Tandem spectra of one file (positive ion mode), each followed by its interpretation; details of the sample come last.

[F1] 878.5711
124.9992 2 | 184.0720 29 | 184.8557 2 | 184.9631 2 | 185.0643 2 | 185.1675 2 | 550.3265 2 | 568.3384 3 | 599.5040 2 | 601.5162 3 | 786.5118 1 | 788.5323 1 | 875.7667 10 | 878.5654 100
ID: Lipid: PC 44:12 (C52H80NO8P, [M+H]+). Elutes at 5.4 min.
Peak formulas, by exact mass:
878.5654: C52H81NO8P+ (precursor)
601.5162: C39H69O4+
599.5040: C39H67O4+
550.3265: C30H49NO6P+
184.0720: C5H15NO4P+
124.9992: C2H6O4P+

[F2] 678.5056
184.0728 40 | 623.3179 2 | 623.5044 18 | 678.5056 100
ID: Lipid: PC 28:0 (C36H72NO8P, [M+H]+). Elutes at 5.2 min.
Peak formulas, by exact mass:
678.5056: C36H73NO8P+ (precursor)
623.5044: C34H72O7P+
184.0728: C5H15NO4P+

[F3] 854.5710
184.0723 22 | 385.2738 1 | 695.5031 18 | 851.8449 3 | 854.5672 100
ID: Level 3: PC 42:10 | C50H80NO8P | [M+H]+. Elutes at 5.6 min.
Peak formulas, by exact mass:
854.5672: C50H81NO8P+ (precursor)
385.2738: C25H37O3+
184.0723: C5H15NO4P+

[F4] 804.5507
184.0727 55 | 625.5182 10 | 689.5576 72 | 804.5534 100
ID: Level 3: PC 38:7 | C46H78NO8P | [M+H]+. Elutes at 5.4 min.
Peak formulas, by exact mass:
804.5534: C46H79NO8P+ (precursor)
184.0727: C5H15NO4P+

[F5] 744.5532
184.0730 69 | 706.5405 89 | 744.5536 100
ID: The ion is C41H79NO8P+. Elutes at 5.8 min.
Peak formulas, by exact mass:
744.5536: C41H79NO8P+ (precursor)
706.5405: C38H77NO8P+
184.0730: C5H15NO4P+

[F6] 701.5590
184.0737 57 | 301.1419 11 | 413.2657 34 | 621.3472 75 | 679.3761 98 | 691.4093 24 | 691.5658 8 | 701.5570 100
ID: sphingomyelin; SM 34:2;O2; C39H77N2O6P; [M+H]+. Elutes at 5.4 min.
Peak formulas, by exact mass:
701.5570: C39H78N2O6P+ (precursor)
184.0737: C5H15NO4P+

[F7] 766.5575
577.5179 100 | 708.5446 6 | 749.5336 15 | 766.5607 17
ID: [M+NH4]+ of PG 34:1, C40H77O10P (rule-based lipid annotation). Elutes at 5.8 min.
Peak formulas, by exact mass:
766.5607: C40H81NO10P+ (precursor)
749.5336: C40H78O10P+
577.5179: C37H69O4+

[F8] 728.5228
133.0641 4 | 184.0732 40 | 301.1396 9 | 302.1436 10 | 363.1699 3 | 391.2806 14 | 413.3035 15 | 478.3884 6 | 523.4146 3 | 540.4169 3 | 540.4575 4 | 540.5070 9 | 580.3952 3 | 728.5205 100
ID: PC 32:3, C40H74NO8P, [M+H]+; phosphatidylcholine by its class-specific fragments. Sum composition; the individual chains are not resolved. Elutes at 5.4 min.
Peak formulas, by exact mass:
728.5205: C40H75NO8P+ (precursor)
580.3952: C29H59NO8P+
540.4169: C31H59NO4P+
478.3884: C29H52NO4+
413.3035: C20H46O6P+
363.1699: C20H28O4P+
301.1396: C11H26O7P+
184.0732: C5H15NO4P+
133.0641: C9H9O+

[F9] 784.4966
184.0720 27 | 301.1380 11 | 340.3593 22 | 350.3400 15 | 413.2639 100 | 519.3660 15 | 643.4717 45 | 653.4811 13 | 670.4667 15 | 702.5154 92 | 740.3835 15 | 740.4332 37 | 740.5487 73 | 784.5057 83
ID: Not annotated. Elutes at 5.1 min.

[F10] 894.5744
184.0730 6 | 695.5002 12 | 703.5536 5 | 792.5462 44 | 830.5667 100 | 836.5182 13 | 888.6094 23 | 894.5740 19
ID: No confident match or formula. Elutes at 5.7 min.

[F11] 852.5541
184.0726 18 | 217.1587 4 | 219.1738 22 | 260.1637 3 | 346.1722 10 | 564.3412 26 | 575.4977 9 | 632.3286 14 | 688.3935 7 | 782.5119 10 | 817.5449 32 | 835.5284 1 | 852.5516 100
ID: PC 42:11, C50H78NO8P, [M+H]+; phosphatidylcholine by its class-specific fragments. Only the total of carbons and double bonds is known. Elutes at 5.2 min.
Peak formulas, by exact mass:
852.5516: C50H79NO8P+ (precursor)
835.5284: C50H76O8P+
782.5119: C46H73NO7P+
688.3935: C38H59NO8P+
564.3412: C31H51NO6P+
260.1637: C16H22NO2+
219.1738: C15H23O+
217.1587: C15H21O+
184.0726: C5H15NO4P+

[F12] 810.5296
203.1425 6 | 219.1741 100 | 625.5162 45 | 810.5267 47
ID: PS 38:5, C44H76NO10P, [M+H]+; phosphatidylserine by its class-specific fragments. Elutes at 5.6 min.
Peak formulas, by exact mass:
810.5267: C44H77NO10P+ (precursor)
219.1741: C15H23O+
203.1425: C14H19O+

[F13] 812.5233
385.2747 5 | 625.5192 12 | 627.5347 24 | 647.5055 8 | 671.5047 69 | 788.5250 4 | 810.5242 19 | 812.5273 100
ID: Lipid: PE 42:10 (C47H74NO8P, [M+H]+). Elutes at 5.8 min.
Peak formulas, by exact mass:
671.5047: C45H67O4+
627.5347: C41H71O4+
625.5192: C41H69O4+
385.2747: C25H37O3+

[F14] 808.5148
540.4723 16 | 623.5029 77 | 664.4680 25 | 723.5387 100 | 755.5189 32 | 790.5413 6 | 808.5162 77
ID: phosphatidylserine; PS 38:6; C44H74NO10P; [M+H]+. Elutes at 5.2 min.
Peak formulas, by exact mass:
808.5162: C44H75NO10P+ (precursor)
664.4680: C38H67NO6P+

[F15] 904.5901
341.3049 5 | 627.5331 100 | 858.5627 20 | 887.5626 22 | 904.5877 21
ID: phosphatidylinositol; PI 38:4; C47H83O13P; [M+NH4]+. Elutes at 5.9 min.
Peak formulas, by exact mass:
904.5877: C47H87NO13P+ (precursor)
887.5626: C47H84O13P+
858.5627: C46H83O12P+•
627.5331: C41H71O4+
341.3049: C21H41O3+

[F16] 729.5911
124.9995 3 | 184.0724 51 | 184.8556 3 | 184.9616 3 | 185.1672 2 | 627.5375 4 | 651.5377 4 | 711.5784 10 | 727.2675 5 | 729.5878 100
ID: Level 3: SM 36:2;O2 | C41H81N2O6P | [M+H]+. Elutes at 5.9 min.
Peak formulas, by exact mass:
729.5878: C41H82N2O6P+ (precursor)
711.5784: C41H80N2O5P+
184.0724: C5H15NO4P+
124.9995: C2H6O4P+

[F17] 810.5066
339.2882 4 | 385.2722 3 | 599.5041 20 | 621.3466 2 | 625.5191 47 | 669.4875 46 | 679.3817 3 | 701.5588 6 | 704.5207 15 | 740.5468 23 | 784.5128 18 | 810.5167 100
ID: Lipid: PE 42:11 (C47H72NO8P, [M+H]+). Elutes at 5.4 min.
Peak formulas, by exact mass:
669.4875: C45H65O4+
625.5191: C41H69O4+
599.5041: C39H67O4+
339.2882: C21H39O3+

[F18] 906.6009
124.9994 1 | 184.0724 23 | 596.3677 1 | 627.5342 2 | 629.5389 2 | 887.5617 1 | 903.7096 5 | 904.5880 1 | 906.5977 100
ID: Lipid: PC 46:12 (C54H84NO8P, [M+H]+). Elutes at 5.9 min.
Peak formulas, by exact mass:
906.5977: C54H85NO8P+ (precursor)
627.5342: C41H71O4+
596.3677: C32H55NO7P+
184.0724: C5H15NO4P+
124.9994: C2H6O4P+

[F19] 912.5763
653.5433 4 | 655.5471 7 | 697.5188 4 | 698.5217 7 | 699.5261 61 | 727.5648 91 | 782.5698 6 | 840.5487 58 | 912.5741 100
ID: Fragments are those of a phosphatidylserine. Mass fits PS 46:10, C52H82NO10P, as [M+H]+. Elutes at 5.8 min.
Peak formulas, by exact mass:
912.5741: C52H83NO10P+ (precursor)
840.5487: C49H79NO8P+

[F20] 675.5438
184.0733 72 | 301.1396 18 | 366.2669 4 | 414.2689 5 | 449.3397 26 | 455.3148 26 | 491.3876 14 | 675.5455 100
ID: Fragments are those of a sphingomyelin. Mass fits SM 32:1;O2, C37H75N2O6P, as [M+H]+. Elutes at 5.1 min.
Peak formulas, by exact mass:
675.5455: C37H76N2O6P+ (precursor)
491.3876: C27H56O5P+
449.3397: C24H50O5P+
184.0733: C5H15NO4P+

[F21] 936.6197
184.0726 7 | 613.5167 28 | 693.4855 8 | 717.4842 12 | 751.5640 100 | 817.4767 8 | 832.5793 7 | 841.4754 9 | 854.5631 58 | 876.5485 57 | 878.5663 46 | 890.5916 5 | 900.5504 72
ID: Unassigned. Elutes at 5.6 min.

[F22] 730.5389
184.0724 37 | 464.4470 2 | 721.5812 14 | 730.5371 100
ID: [M+H]+ of PC 32:2, C40H76NO8P (rule-based lipid annotation). Elutes at 5.5 min.
Peak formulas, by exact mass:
730.5371: C40H77NO8P+ (precursor)
464.4470: C30H58NO2+
184.0724: C5H15NO4P+

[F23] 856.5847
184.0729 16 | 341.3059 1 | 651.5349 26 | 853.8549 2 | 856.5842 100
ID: Fragments are those of a phosphatidylcholine. Mass fits PC 42:9, C50H82NO8P, as [M+H]+. Elutes at 5.9 min.
Peak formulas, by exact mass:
856.5842: C50H83NO8P+ (precursor)
341.3059: C21H41O3+
184.0729: C5H15NO4P+

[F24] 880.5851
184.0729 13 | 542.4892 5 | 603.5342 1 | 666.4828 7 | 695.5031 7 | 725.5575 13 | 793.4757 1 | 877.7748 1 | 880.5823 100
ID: Lipid: PC 44:11 (C52H82NO8P, [M+H]+). Elutes at 5.8 min.
Peak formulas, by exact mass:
880.5823: C52H83NO8P+ (precursor)
793.4757: C47H70O8P+
666.4828: C38H69NO6P+
603.5342: C39H71O4+
184.0729: C5H15NO4P+

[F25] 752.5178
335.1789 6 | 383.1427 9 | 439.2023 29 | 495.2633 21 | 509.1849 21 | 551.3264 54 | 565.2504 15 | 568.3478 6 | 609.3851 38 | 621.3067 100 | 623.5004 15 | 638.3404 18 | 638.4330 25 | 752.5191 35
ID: No annotation. Elutes at 5.6 min.

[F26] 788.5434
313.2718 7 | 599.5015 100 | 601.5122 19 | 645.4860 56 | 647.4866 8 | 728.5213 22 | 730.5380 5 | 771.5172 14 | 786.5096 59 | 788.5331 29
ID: The ion is C42H79NO10P+. Class: Glycerophospholipids. Elutes at 5.4 min.
Peak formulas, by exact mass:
771.5172: C42H76O10P+
730.5380: C40H77NO8P+
728.5213: C40H75NO8P+
647.4866: C39H67O7+
645.4860: C36H70O7P+
599.5015: C39H67O4+
313.2718: C19H37O3+

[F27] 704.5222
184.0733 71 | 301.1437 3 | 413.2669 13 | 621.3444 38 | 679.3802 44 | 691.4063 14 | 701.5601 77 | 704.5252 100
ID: Fragments are those of a phosphatidylcholine. Mass fits PC 30:1, C38H74NO8P, as [M+H]+. Elutes at 5.4 min.
Peak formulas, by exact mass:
704.5252: C38H75NO8P+ (precursor)
413.2669: C19H42O7P+
301.1437: C18H21O4+
184.0733: C5H15NO4P+

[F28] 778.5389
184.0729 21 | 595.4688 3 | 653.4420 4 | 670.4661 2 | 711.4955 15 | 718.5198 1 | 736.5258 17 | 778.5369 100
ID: [M+H]+ of PC 36:6, C44H76NO8P (rule-based lipid annotation). Sum composition; the individual chains are not resolved. Elutes at 5.3 min.
Peak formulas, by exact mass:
778.5369: C44H77NO8P+ (precursor)
736.5258: C42H75NO7P+
718.5198: C42H73NO6P+
711.4955: C40H72O8P+
653.4420: C36H64NO7P+•
184.0729: C5H15NO4P+

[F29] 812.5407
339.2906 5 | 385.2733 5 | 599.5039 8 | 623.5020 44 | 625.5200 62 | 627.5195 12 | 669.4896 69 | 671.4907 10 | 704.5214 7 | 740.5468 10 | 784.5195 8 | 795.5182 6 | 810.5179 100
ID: Level 3: PG 38:6 | C44H75O10P | [M+NH4]+. Sum composition; the individual chains are not resolved. Elutes at 5.4 min.
Peak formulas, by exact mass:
795.5182: C44H76O10P+
704.5214: C38H75NO8P+
671.4907: C41H67O7+
627.5195: C37H71O7+
599.5039: C39H67O4+
339.2906: C21H39O3+

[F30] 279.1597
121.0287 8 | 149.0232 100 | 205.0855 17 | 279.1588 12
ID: The ion is C16H23O4+. May be an in-source fragment. Elutes at 5.4 min.
Peak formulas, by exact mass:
279.1588: C16H23O4+ (precursor)
205.0855: C12H13O3+
149.0232: C8H5O3+
121.0287: C7H5O2+

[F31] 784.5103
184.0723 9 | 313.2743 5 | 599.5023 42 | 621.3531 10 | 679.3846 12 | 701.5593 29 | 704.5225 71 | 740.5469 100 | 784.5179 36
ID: Fragments are those of a phosphatidylserine. Mass fits PS 36:4, C42H74NO10P, as [M+H]+. Elutes at 5.4 min.
Peak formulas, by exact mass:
784.5179: C42H75NO10P+ (precursor)
599.5023: C39H67O4+
313.2743: C19H37O3+

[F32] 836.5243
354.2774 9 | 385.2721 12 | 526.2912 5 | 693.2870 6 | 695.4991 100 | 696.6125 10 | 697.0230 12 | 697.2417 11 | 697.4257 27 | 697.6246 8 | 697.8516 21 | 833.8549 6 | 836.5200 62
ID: Level 3: PE 44:12 | C49H74NO8P | [M+H]+. Elutes at 5.6 min.
Peak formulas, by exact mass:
836.5200: C49H75NO8P+ (precursor)
697.4257: C41H62O7P+
526.2912: C27H45NO7P+

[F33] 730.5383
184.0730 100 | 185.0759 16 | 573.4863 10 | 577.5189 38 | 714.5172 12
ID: Fragments are those of a phosphatidylcholine. Mass fits PC 32:2, C40H76NO8P, as [M+H]+. Elutes at 5.9 min.
Peak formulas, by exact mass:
714.5172: C40H75O8P+•
577.5189: C37H69O4+
573.4863: C37H65O4+
184.0730: C5H15NO4P+

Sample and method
Species: Mus musculus
Run details: material: retinal tissue; genotype: Abca1/Abcg1 double knockout, rod specific; time: 1 year old
Title: Metabolomics Workbench ST000682 - GNPS - Retinal tissue knockout to study efflux of cholesterol (AGCA1/G1 double KO - TY and LysM cre) - part II
